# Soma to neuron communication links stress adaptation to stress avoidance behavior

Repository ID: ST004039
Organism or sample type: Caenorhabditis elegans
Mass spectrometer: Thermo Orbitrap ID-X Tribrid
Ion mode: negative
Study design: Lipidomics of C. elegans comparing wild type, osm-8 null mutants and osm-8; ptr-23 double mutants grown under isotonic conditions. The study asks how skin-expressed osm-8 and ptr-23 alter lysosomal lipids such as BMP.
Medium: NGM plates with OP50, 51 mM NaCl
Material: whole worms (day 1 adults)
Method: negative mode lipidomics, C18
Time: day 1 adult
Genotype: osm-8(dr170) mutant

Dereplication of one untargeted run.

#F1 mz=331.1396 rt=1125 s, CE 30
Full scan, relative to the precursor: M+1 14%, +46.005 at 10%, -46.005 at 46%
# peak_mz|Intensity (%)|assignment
59.0138|100.0|C2H3O2-
80.0672|10.4|
87.0084|12.3|C3H3O3-
92.0218|8.7|
151.0195|9.2|
160.0537|8.6|
199.9288|8.3|
271.1188|15.2|C13H19O6- (C2H4O2 lost)
293.0377|7.7|
328.3451|11.1|
Assignment: Ion formula C15H23O8-; adduct and structure open.

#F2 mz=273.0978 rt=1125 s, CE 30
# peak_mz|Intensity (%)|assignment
57.0348|33.7|C3H5O-
59.0138|100.0|C2H3O2-
87.0085|34.3|C3H3O3-
169.0873|30.6|C9H13O3-
213.0777|78.0|C10H13O5- (C2H4O2 lost)
273.1010|46.9|precursor
Assignment: Ion formula C12H17O7-; adduct and structure open.

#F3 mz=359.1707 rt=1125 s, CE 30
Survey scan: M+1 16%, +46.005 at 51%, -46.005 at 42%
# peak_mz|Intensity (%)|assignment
59.0138|100.0|C2H3O2-
84.0017|13.5|
87.0087|20.3|C3H3O3-
262.0781|13.9|
335.2886|17.8|
Assignment: Ion formula C17H27O8-; adduct and structure open.

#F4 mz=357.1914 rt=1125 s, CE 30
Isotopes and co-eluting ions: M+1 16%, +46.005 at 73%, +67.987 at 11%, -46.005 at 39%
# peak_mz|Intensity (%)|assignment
59.0139|100.0|C2H3O2-
87.0087|47.2|C3H3O3-
281.8307|34.2|
357.1895|46.1|precursor
Assignment: Ion formula C18H29O7-; adduct and structure open.

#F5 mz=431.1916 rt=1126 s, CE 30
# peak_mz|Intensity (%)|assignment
59.0139|100.0|C2H3O2-
99.0446|27.3|C5H7O2-
143.0710|33.5|C7H11O3-
185.0848|26.3|
Assignment: Ion formula C20H31O10-; adduct and structure open.

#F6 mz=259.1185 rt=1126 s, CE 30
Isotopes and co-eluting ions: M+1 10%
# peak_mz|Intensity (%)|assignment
59.0138|53.5|C2H3O2-
77.0963|14.7|
87.0087|100.0|C3H3O3-
99.0448|15.2|C5H7O2-
121.0295|16.0|C7H5O2-
143.0714|23.9|C7H11O3-
259.1197|75.1|precursor
Assignment: Ion formula C12H19O6-; adduct and structure open.

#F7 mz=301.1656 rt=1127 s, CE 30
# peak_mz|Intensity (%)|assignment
57.0345|20.8|C3H5O-
59.0139|100.0|C2H3O2-
87.0085|23.1|C3H3O3-
90.9712|16.3|
121.0301|32.5|C7H5O2-
199.1703|18.3|C12H23O2-
301.1670|40.7|precursor
Assignment: Ion formula C15H25O6-; adduct and structure open.

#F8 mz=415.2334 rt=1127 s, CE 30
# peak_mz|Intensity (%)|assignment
59.0138|100.0|C2H3O2-
77.0667|14.5|
87.0091|14.1|C3H3O3-
143.0715|17.2|C7H11O3-
Assignment: Ion formula C21H35O8-; adduct and structure open.

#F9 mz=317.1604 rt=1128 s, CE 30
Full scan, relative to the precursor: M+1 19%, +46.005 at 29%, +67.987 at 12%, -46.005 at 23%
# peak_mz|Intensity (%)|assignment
57.0344|11.7|C3H5O-
59.0137|100.0|C2H3O2-
87.0088|25.1|C3H3O3-
89.9523|13.9|
99.0452|46.1|C5H7O2-
103.0925|11.3|
141.0173|11.7|
317.1579|21.5|precursor
Assignment: Ion formula C15H25O7-; adduct and structure open.

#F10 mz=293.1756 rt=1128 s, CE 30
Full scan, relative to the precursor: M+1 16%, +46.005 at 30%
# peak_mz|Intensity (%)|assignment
81.0012|27.7|
193.1407|28.2|
193.1606|100.0|C13H21O-
216.1761|27.7|
236.1062|33.3|C13H16O4-•
249.1850|42.0|
293.1769|83.3|precursor
Assignment: Ion formula C17H25O4-; adduct and structure open.

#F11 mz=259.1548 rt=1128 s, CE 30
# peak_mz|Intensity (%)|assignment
58.0074|19.2|
59.0140|69.3|C2H3O2-
71.9406|18.7|
87.0086|100.0|C3H3O3-
143.0702|26.9|
259.1557|69.0|precursor
Assignment: Ion formula C13H23O5-; adduct and structure open.

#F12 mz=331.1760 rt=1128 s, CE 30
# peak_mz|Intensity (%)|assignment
57.0347|9.7|C3H5O-
59.0138|100.0|C2H3O2-
87.0089|12.1|C3H3O3-
126.1112|8.1|
151.8176|7.8|
271.1194|14.4|C13H19O6- (C3H8O lost)
331.1786|13.5|precursor
Assignment: Ion formula C16H27O7-; adduct and structure open.

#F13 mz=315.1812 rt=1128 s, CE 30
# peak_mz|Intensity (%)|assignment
51.9189|18.5|
59.0138|100.0|C2H3O2-
73.0296|20.7|C3H5O2-
87.0088|33.8|C3H3O3-
234.0300|20.3|
241.0677|18.4|
Assignment: Ion formula C16H27O6-; adduct and structure open.

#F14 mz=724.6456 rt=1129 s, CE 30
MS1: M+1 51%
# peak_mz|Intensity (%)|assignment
100.9334|2.2|
254.2487|3.8|
351.3630|4.4|C24H47O-
397.3686|3.2|
422.4001|6.8|C27H52NO2-
438.3940|2.9|
616.6065|4.6|
646.6121|2.8|
664.6250|100.0|C42H82NO4- (C2H4O2 lost)
665.6287|16.4|
706.6164|3.3|
Assignment: Likely formula C42H83NO4 ([M+CH3COO]-, ion C44H86NO6-).

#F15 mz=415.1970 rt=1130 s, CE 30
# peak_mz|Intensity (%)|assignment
57.0348|19.6|C3H5O-
59.0139|100.0|C2H3O2-
78.9528|20.5|
87.0087|33.7|C3H3O3-
154.0811|18.3|
393.3486|19.1|
Assignment: Ion formula C20H31O9-; adduct and structure open.

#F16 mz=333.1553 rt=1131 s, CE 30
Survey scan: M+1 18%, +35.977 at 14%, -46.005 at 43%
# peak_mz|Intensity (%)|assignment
57.0346|45.4|C3H5O-
59.0139|100.0|C2H3O2-
87.0086|33.6|C3H3O3-
170.0070|25.8|
296.8184|26.4|
333.1566|56.9|precursor
Assignment: Ion formula C15H25O8-; adduct and structure open.

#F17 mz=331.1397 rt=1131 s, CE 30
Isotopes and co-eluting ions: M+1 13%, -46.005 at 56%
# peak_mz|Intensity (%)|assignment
59.0138|100.0|C2H3O2-
87.0088|15.0|C3H3O3-
94.8989|9.4|
271.1200|21.1|
318.6633|10.1|
Assignment: Ion formula C15H23O8-; adduct and structure open.

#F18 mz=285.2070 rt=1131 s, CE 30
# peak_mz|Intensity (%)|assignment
59.0140|88.5|C2H3O2-
87.0085|28.3|C3H3O3-
121.0295|100.0|C7H5O2-
175.1970|25.4|
285.2079|93.8|precursor
Assignment: Ion formula C16H29O4-; adduct and structure open.

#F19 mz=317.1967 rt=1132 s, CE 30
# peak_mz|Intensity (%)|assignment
57.0347|20.3|C3H5O-
59.0138|100.0|C2H3O2-
85.0444|10.4|
87.0086|23.1|C3H3O3-
99.0449|27.0|C5H7O2-
113.0611|11.5|C6H9O2-
234.9761|12.9|
235.9744|30.1|
238.7778|10.5|
317.1999|22.2|precursor
Assignment: Ion formula C16H29O6-; adduct and structure open.

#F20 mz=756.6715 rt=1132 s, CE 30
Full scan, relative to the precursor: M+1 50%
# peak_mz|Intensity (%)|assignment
90.0548|9.2|
100.9333|8.6|
111.9774|9.0|
158.9751|7.1|
696.6510|100.0|C43H86NO5- (C2H4O2 lost)
697.6550|12.4|
Assignment: [M+CH3COO]- of Cer 43:0;O4, C43H87NO5.

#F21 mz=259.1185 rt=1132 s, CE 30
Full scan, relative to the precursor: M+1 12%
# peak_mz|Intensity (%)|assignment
59.0139|75.8|C2H3O2-
73.0294|21.9|C3H5O2-
87.0089|89.0|C3H3O3-
99.0451|29.9|C5H7O2-
112.9461|21.1|
121.0293|25.5|C7H5O2-
259.1190|100.0|precursor
Assignment: Ion formula C12H19O6-; adduct and structure open.

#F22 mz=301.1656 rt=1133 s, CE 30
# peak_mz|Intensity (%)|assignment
59.0138|100.0|C2H3O2-
87.0088|21.4|C3H3O3-
94.0974|19.3|
97.0655|25.9|C6H9O-
102.9539|21.3|
121.0298|59.9|C7H5O2-
185.8607|19.0|
235.7563|19.2|
301.1654|35.2|precursor
Assignment: Ion formula C15H25O6-; adduct and structure open.

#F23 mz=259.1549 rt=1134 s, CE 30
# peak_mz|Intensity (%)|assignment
59.0138|83.8|C2H3O2-
87.0085|100.0|C3H3O3-
259.1555|65.5|precursor
Assignment: Ion formula C13H23O5-; adduct and structure open.

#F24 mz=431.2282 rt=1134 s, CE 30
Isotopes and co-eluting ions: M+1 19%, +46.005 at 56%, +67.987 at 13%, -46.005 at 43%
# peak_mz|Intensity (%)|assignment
58.9202|25.2|
59.0138|100.0|C2H3O2-
87.0088|45.6|C3H3O3-
89.9300|24.8|
113.0613|25.4|C6H9O2-
236.0867|24.2|
Assignment: Ion formula C21H35O9-; adduct and structure open.

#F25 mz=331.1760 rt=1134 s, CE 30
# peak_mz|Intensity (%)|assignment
54.0349|9.6|
54.0706|9.5|
59.0138|100.0|C2H3O2-
70.8922|8.5|
87.0089|11.2|C3H3O3-
139.0761|9.9|C8H11O2-
271.1202|17.1|
Assignment: Ion formula C16H27O7-; adduct and structure open.

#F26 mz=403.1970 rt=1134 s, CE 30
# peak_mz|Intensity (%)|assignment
59.0139|100.0|C2H3O2-
86.8778|24.4|
87.0087|24.4|C3H3O3-
97.0659|29.5|C6H9O-
113.0608|28.0|C6H9O2-
121.0745|21.4|
Assignment: Ion formula C19H31O9-; adduct and structure open.

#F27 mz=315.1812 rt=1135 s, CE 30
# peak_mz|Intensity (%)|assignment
59.0139|100.0|C2H3O2-
87.0087|19.8|C3H3O3-
223.1485|19.7|
255.1969|18.4|
255.2320|21.4|
Assignment: Ion formula C16H27O6-; adduct and structure open.

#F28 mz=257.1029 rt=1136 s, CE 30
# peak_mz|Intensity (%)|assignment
59.0136|33.8|C2H3O2-
60.9289|35.9|
87.0090|55.5|C3H3O3-
153.0918|61.7|C9H13O2-
213.1153|32.9|
215.0402|33.5|
257.1035|100.0|precursor
Assignment: Ion formula C12H17O6-; adduct and structure open.

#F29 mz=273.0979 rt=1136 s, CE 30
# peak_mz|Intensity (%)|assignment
55.8958|23.0|
59.0139|100.0|C2H3O2-
87.0090|49.2|C3H3O3-
213.0774|90.0|C10H13O5- (C2H4O2 lost)
273.0998|43.7|precursor
Assignment: Ion formula C12H17O7-; adduct and structure open.

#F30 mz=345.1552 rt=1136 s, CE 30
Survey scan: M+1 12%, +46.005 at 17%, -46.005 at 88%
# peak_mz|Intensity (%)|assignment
59.0138|100.0|C2H3O2-
60.0351|17.8|
87.0089|42.8|C3H3O3-
113.0609|25.7|C6H9O2-
189.0042|18.2|C6H5O7-
312.9081|17.8|
345.1542|27.7|precursor
Assignment: Ion formula C16H25O8-; adduct and structure open.

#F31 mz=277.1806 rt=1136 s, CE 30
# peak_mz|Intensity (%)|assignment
59.0138|71.6|C2H3O2-
73.0297|33.5|C3H5O2-
123.0812|25.9|C8H11O-
128.1478|28.1|
217.1091|46.8|
277.1813|100.0|precursor
Assignment: Ion formula C17H25O3-; adduct and structure open.

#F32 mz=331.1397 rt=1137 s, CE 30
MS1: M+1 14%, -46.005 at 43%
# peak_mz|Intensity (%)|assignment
59.0138|100.0|C2H3O2-
60.0548|8.2|
87.0090|14.2|C3H3O3-
172.9921|8.4|
209.8704|9.0|
225.7394|8.3|
271.1176|15.0|
Assignment: Ion formula C15H23O8-; adduct and structure open.

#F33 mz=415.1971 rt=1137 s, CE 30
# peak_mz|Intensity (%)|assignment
59.0138|100.0|C2H3O2-
59.9859|15.5|
87.0082|24.8|C3H3O3-
112.9862|16.8|
113.0606|19.8|C6H9O2-
252.0262|16.1|
302.1156|19.1|C17H18O5-•
Assignment: Ion formula C20H31O9-; adduct and structure open.
